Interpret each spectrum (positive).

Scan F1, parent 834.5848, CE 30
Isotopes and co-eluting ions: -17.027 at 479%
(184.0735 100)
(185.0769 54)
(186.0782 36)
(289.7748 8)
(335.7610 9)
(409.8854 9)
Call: No confident match or formula. Elutes at 8.1 min.

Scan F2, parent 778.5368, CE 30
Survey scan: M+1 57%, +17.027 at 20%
(86.0964 5) "C5H12N+"
(146.9817 3)
(184.0733 100) "C5H15NO4P+"
(185.0781 3)
Call: C44H77NO8P+; most likely C44H76NO8P as [M+H]+. No structure assigned. Class: Glycerophospholipids. Estimated probability 0.97. Elutes at 8.1 min.

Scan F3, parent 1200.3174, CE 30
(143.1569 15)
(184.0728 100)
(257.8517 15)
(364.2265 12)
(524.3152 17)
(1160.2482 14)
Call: No confident match or formula. Elutes at 8.1 min.

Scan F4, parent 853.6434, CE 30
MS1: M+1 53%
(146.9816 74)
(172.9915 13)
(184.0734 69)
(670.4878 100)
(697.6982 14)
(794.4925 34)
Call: Unknown. Elutes at 8.1 min.

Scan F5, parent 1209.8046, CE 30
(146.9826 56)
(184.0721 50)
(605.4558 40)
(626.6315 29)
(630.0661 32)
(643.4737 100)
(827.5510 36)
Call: Unassigned. Elutes at 8.1 min.

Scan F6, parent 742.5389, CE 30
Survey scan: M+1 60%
(86.0964 2)
(184.0732 100) "C5H15NO4P+"
Call: C41H77NO8P+; most likely C41H76NO8P as [M+H]+. No structure assigned. Class: Glycerophospholipids. Estimated probability 0.98. Elutes at 8.1 min.

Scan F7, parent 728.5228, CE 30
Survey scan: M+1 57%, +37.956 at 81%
(86.0963 3)
(146.9822 5)
(184.0731 100) "C5H15NO4P+"
(605.4547 5) "C33H66O7P+"
Call: [M+H]+ of PC 32:3, C40H74NO8P. Estimated probability 0.97. Elutes at 8.1 min.

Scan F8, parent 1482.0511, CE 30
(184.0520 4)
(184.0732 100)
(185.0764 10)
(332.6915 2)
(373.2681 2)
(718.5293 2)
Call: No annotation. Elutes at 8.1 min.

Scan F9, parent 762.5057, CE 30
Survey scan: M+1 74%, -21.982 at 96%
(90.8838 44)
(436.4118 38)
(444.2204 43)
(454.3702 41)
(455.2657 39) "C27H37NO5+•"
(621.4833 100)
Call: Fragments are those of a phosphatidylethanolamine. Mass fits PE 38:7, C43H72NO8P, as [M+H]+. Elutes at 8.1 min.

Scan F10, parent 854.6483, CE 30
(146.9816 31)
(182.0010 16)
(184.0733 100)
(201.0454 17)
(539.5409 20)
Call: No confident match or formula. Elutes at 8.1 min.

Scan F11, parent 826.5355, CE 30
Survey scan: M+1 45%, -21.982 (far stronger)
(146.9817 58) "C2H5NaO4P+"
(184.0731 36)
(185.0770 4)
(337.2731 6) "C21H37O3+"
(487.2211 3)
(621.4861 8)
(643.4694 100)
(644.4722 11)
(767.4615 27) "C43H69NaO8P+ (C3H9N lost)"
(768.4620 2)
(826.5338 12) "C46H78NNaO8P+ precursor"
Call: C46H78NNaO8P+; most likely C46H78NO8P as [M+Na]+. No structure assigned. Estimated probability 0.99. Elutes at 8.1 min.

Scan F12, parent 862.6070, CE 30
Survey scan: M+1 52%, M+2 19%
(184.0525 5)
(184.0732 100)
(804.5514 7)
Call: No confident match or formula. Elutes at 8.1 min.

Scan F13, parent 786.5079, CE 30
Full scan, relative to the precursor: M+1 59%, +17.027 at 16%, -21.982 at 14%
(86.0960 14) "C5H12N+"
(91.0544 44) "C7H7+"
(93.0699 31) "C7H9+"
(95.0853 20) "C7H11+"
(105.0700 20) "C8H9+"
(107.0855 14) "C8H11+"
(117.0702 26) "C9H9+"
(119.0855 32) "C9H11+"
(121.1017 16) "C9H13+"
(131.0859 34) "C10H11+"
(133.1015 29) "C10H13+"
(159.1177 14)
(184.0734 29) "C5H15NO4P+"
(201.1620 13)
(203.1794 18) "C15H23+"
(359.2582 31) "C23H35O3+"
(361.2740 27) "C23H37O3+"
(645.4860 100) "C43H65O4+"
Call: The ion is C45H73NO8P+. Estimated probability 1.00. Elutes at 8.1 min.

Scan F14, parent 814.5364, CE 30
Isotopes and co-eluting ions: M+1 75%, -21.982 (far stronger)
(86.0964 25) "C5H12N+"
(91.0540 4) "C7H7+"
(93.0699 3)
(131.0851 4)
(146.9816 74) "C2H5NaO4P+"
(184.0732 46)
(234.2452 3)
(237.8540 3)
(257.2297 3)
(325.2721 7)
(524.3127 7) "C28H47NO6P+"
(609.4908 11) "C43H63NO+•"
(631.4694 100)
(632.4731 8)
(671.6666 3)
(755.4597 27) "C42H69NaO8P+ (C3H9N lost)"
(814.5420 10) "C45H78NNaO8P+ precursor"
Call: C45H78NNaO8P+; most likely C45H78NO8P as [M+Na]+. No structure assigned. Class: Glycerophospholipids. Estimated probability 0.98. Elutes at 8.1 min.

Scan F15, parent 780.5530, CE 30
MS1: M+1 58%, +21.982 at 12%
(86.0964 3)
(184.0732 100) "C5H15NO4P+"
(185.0766 13)
Call: C44H79NO8P+; most likely C44H78NO8P as [M+H]+. No structure assigned. Estimated probability 0.99. Elutes at 8.1 min.

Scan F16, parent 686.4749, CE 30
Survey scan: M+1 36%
(81.0702 9) "C6H9+"
(107.1294 6)
(135.1168 7) "C10H15+"
(211.2046 7) "C14H27O+"
(545.4558 100) "C35H61O4+"
(654.6259 6)
Call: PE 32:3, C37H68NO8P, [M+H]+; phosphatidylethanolamine by its class-specific fragments. Sum composition; the individual chains are not resolved. Elutes at 8.1 min.

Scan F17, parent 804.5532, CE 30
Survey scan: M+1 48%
(86.0963 3)
(184.0734 100) "C5H15NO4P+"
Call: [M+H]+ of PC 38:7, C46H78NO8P. Estimated probability 1.00. Elutes at 8.2 min.

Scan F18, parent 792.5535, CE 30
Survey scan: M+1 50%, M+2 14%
(86.0963 3)
(184.0734 100) "C5H15NO4P+"
Call: Ion formula probably C45H79NO8P+. Elutes at 8.2 min.

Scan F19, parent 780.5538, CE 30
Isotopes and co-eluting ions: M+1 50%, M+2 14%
(86.0963 3)
(184.0732 100) "C5H15NO4P+"
Call: C44H79NO8P+; most likely C44H78NO8P as [M+H]+. No structure assigned. Class: Glycerophospholipids. Estimated probability 1.00. Elutes at 8.2 min.

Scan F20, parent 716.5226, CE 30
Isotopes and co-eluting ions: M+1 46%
(86.0962 2)
(184.0732 100) "C5H15NO4P+"
Call: C39H75NO8P+; most likely C39H74NO8P as [M+H]+. No structure assigned. Class: Glycerophospholipids. Estimated probability 0.97. Elutes at 8.2 min.

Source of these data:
Organism or sample type: Caenorhabditis elegans
MS platform: Thermo Orbitrap ID-X Tribrid
Material: whole worms (day 1 adults)
Time: day 1 adult
Medium: NGM plates with OP50, 51 mM NaCl
Genotype: wild type
Method: positive mode lipidomics, C18
This injection: sample source: C.Elegans tissue
Study: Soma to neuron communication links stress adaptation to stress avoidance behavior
